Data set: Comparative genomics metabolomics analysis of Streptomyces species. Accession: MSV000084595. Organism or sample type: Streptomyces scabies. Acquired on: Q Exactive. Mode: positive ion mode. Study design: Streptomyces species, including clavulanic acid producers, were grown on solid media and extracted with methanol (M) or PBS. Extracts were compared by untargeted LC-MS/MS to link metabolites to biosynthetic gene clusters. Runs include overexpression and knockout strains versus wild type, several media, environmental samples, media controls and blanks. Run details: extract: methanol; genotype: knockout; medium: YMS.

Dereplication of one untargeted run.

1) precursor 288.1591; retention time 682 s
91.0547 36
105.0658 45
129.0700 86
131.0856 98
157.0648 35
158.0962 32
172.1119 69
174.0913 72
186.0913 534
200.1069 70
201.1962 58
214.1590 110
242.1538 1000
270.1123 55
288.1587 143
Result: Likely formula C17H21NO3 ([M+H]+, ion C17H22NO3+). Class: Carboxylic acids and derivatives.
Assigned peaks: 288.1587 C17H22NO3+ (precursor); 242.1538 C16H20NO+ (loss of CH2O2); 214.1590 C15H20N+ (loss of C2H2O3); 200.1069 C13H14NO+ (loss of C4H8O2); 186.0913 C12H12NO+ (loss of C5H10O2); 174.0913 C11H12NO+ (loss of C6H10O2); 172.1119 C12H14N+ (loss of C5H8O3); 131.0856 C10H11+ (loss of C7H11NO3); 129.0700 C10H9+ (loss of C7H13NO3)

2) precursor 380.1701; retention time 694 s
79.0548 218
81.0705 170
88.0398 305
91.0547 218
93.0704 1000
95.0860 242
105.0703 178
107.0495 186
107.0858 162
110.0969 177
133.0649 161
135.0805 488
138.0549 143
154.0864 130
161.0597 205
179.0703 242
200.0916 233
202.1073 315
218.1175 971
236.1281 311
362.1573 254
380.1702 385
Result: Likely formula C19H25NO7 ([M+H]+, ion C19H26NO7+).
Assigned peaks: 380.1702 C19H26NO7+ (precursor); 236.1281 C13H18NO3+ (loss of C6H8O4); 218.1175 C13H16NO2+ (loss of C6H10O5); 202.1073 C9H16NO4+ (loss of C10H10O3); 200.0916 C9H14NO4+ (loss of C10H12O3); 179.0703 C10H11O3+; 161.0597 C10H9O2+; 154.0864 C8H12NO2+; 138.0549 C7H8NO2+; 135.0805 C9H11O+; 133.0649 C9H9O+; 110.0969 C7H12N+; 107.0858 C8H11+; 107.0495 C7H7O+; 105.0703 C8H9+; 95.0860 C7H11+; 93.0704 C7H9+; 91.0547 C7H7+; 88.0398 C3H6NO2+; 81.0705 C6H9+; 79.0548 C6H7+

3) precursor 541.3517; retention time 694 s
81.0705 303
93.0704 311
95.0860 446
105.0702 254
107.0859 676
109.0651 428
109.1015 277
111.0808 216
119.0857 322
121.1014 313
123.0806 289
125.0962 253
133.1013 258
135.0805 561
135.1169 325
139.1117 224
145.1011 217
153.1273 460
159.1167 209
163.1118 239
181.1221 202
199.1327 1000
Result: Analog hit: Cucurbitacin IIb | CC(C)(O)CCC(=O)C(C)(O)C1C(O)CC2(C)C3CC=C4C(CC(O)C(O)C4(C)C)C3(C)C(=O)CC12C | [M+H-2H2O]+ | delta +56.0262 | +C3H4O. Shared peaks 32, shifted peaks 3. Ion formula C33H49O6+. The link is tentative.
Assigned peaks: 163.1118 C11H15O+; 159.1167 C12H15+; 145.1011 C11H13+; 135.0805 C9H11O+; 133.1013 C10H13+; 125.0962 C8H13O+; 123.0806 C8H11O+; 121.1014 C9H13+; 119.0857 C9H11+; 111.0808 C7H11O+; 109.1015 C8H13+; 109.0651 C7H9O+; 107.0859 C8H11+; 105.0702 C8H9+; 95.0860 C7H11+; 93.0704 C7H9+; 81.0705 C6H9+

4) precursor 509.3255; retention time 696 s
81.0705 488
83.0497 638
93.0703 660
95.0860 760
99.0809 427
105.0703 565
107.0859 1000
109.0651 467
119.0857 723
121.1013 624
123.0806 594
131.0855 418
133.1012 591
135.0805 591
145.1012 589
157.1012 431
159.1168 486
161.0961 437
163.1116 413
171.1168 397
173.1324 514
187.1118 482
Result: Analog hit: a known compound | C#CCOC(=O)C1(C)CCC2(C)CCC3(C)C(=C2C1)CC(=O)C1C2(C)CCC(OC(C)=O)C(C)(C)C2CCC13C | [M+H]+ | delta -42.0470 | -C3H6. 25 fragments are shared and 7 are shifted. Likely C32H44O5, observed as [M+H]+. The link is tentative.
Assigned peaks: 173.1324 C13H17+; 171.1168 C13H15+; 161.0961 C11H13O+; 159.1168 C12H15+; 157.1012 C12H13+; 145.1012 C11H13+; 135.0805 C9H11O+; 133.1012 C10H13+; 131.0855 C10H11+; 123.0806 C8H11O+; 121.1013 C9H13+; 119.0857 C9H11+; 109.0651 C7H9O+; 107.0859 C8H11+; 105.0703 C8H9+; 95.0860 C7H11+; 93.0703 C7H9+; 83.0497 C5H7O+; 81.0705 C6H9+

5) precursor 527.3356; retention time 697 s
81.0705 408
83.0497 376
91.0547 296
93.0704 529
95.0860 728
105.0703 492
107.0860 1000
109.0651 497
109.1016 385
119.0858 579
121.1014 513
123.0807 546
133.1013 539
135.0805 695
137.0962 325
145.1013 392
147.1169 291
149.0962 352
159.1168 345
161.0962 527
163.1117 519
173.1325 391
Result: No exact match. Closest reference: Cucurbitacin IIb, CC(C)(O)CCC(=O)C(C)(O)C1C(O)CC2(C)C3CC=C4C(CC(O)C(O)C4(C)C)C3(C)C(=O)CC12C ([M+H-2H2O]+ 485.3262), shifted by +42.0106 (+C2H2O). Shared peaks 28, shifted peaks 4. That gives C32H47O6+. Treat the relationship as a lead only.
Assigned peaks: 173.1325 C13H17+; 163.1117 C11H15O+; 161.0962 C11H13O+; 159.1168 C12H15+; 149.0962 C10H13O+; 147.1169 C11H15+; 145.1013 C11H13+; 137.0962 C9H13O+; 135.0805 C9H11O+; 133.1013 C10H13+; 123.0807 C8H11O+; 121.1014 C9H13+; 119.0858 C9H11+; 109.1016 C8H13+; 109.0651 C7H9O+; 107.0860 C8H11+; 105.0703 C8H9+; 95.0860 C7H11+; 93.0704 C7H9+; 91.0547 C7H7+; 83.0497 C5H7O+; 81.0705 C6H9+

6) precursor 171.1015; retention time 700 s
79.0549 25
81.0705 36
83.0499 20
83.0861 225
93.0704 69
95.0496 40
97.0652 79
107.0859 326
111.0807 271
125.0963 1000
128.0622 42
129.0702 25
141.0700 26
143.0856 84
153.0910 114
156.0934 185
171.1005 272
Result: Ion formula C9H15O3+; adduct and structure open. Class: Lactones.
Assigned peaks: 171.1005 C9H15O3+ (precursor); 153.0910 C9H13O2+ (loss of H2O); 125.0963 C8H13O+ (loss of CH2O2); 111.0807 C7H11O+ (loss of C2H4O2); 107.0859 C8H11+ (loss of CH2O2 + H2O); 97.0652 C6H9O+ (loss of C3H6O2); 95.0496 C6H7O+ (loss of C3H8O2); 93.0704 C7H9+ (loss of C2H6O3); 83.0861 C6H11+ (loss of C3H4O3)

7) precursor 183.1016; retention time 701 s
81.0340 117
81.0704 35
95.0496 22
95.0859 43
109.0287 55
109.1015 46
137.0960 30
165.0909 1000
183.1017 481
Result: Likely formula C10H14O3 ([M+H]+, ion C10H15O3+).
Assigned peaks: 183.1017 C10H15O3+ (precursor); 165.0909 C10H13O2+ (loss of H2O); 109.1015 C8H13+ (loss of C2H2O3); 109.0287 C6H5O2+ (loss of C4H10O); 95.0859 C7H11+ (loss of C3H4O3); 81.0340 C5H5O+ (loss of C5H10O2)

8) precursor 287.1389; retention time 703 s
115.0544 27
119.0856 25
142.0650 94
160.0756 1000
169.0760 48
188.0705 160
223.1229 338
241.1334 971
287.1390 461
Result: Likely formula C16H18N2O3 ([M+H]+, ion C16H19N2O3+).
Possible structures for C16H18N2O3 [M+H]+ (probability): 0.15 Cc1cc(C(=O)NC(C(=O)O)C(C)C)nc2ccccc12 (in silico); 0.85 other
Assigned peaks: 287.1390 C16H19N2O3+ (precursor); 241.1334 C15H17N2O+ (loss of CH2O2); 223.1229 C15H15N2+ (loss of CH2O2 + H2O); 188.0705 C11H10NO2+ (loss of C5H9NO); 169.0760 C11H9N2+ (loss of C5H10O3); 160.0756 C10H10NO+ (loss of C6H9NO2); 142.0650 C10H8N+ (loss of C6H11NO3)

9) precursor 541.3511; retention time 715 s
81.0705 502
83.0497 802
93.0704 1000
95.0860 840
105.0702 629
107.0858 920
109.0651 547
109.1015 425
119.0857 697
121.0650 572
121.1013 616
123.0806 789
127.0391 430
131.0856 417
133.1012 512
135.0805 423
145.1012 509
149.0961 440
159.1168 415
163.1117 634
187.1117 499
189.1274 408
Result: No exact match. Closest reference: Cucurbitacin IIb, CC(C)(O)CCC(=O)C(C)(O)C1C(O)CC2(C)C3CC=C4C(CC(O)C(O)C4(C)C)C3(C)C(=O)CC12C ([M+H-2H2O]+ 485.3262), shifted by +56.0262 (+C3H4O). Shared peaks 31, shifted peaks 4. That gives C33H49O6+. The link is tentative.
Assigned peaks: 189.1274 C13H17O+; 187.1117 C13H15O+; 163.1117 C11H15O+; 159.1168 C12H15+; 149.0961 C10H13O+; 145.1012 C11H13+; 135.0805 C9H11O+; 133.1012 C10H13+; 131.0856 C10H11+; 123.0806 C8H11O+; 121.1013 C9H13+; 121.0650 C8H9O+; 119.0857 C9H11+; 109.1015 C8H13+; 109.0651 C7H9O+; 107.0858 C8H11+; 105.0702 C8H9+; 95.0860 C7H11+; 93.0704 C7H9+; 83.0497 C5H7O+; 81.0705 C6H9+

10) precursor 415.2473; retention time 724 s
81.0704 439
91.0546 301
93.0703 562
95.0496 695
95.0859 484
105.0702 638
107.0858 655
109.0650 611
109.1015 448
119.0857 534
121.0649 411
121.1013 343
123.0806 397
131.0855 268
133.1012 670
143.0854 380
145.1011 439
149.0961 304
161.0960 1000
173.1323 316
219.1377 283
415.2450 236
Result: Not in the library, but it fragments like Atranone B (COC1=C(C(C)C)C2CC=C(C)C3OC(C)(O)C4C(=O)OC(=C(C)CCC2(C)OC1=O)C34) offset by -31.9898 = -O2. 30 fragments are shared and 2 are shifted. So [M+H]+ of C25H34O5. Treat the relationship as a lead only.
Assigned peaks: 415.2450 C25H35O5+ (precursor); 161.0960 C11H13O+; 149.0961 C10H13O+; 145.1011 C11H13+; 143.0854 C11H11+; 133.1012 C10H13+; 131.0855 C10H11+; 123.0806 C8H11O+; 121.1013 C9H13+; 121.0649 C8H9O+; 119.0857 C9H11+; 109.1015 C8H13+; 109.0650 C7H9O+; 107.0858 C8H11+; 105.0702 C8H9+; 95.0859 C7H11+; 95.0496 C6H7O+; 93.0703 C7H9+; 91.0546 C7H7+; 81.0704 C6H9+

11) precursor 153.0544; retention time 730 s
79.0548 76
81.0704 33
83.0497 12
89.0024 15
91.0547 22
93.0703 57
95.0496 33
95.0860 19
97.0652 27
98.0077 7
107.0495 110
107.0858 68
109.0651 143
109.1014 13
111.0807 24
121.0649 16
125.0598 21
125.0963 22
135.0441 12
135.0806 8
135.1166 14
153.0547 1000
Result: Ion formula C8H9O3+; adduct and structure open.
Assigned peaks: 153.0547 C8H9O3+ (precursor); 135.0441 C8H7O2+ (loss of H2O); 125.0598 C7H9O2+ (loss of CO); 109.0651 C7H9O+ (loss of CO2); 107.0495 C7H7O+ (loss of CH2O2); 97.0652 C6H9O+ (loss of C2O2); 95.0496 C6H7O+ (loss of C2H2O2); 91.0547 C7H7+ (loss of CH2O3); 83.0497 C5H7O+ (loss of C3H2O2); 81.0704 C6H9+ (loss of C2O3); 79.0548 C6H7+ (loss of C2H2O3)

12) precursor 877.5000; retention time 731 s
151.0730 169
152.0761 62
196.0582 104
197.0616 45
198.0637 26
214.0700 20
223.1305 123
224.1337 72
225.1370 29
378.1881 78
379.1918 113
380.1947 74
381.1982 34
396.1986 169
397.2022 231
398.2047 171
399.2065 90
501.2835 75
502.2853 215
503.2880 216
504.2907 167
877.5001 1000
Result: Unassigned.
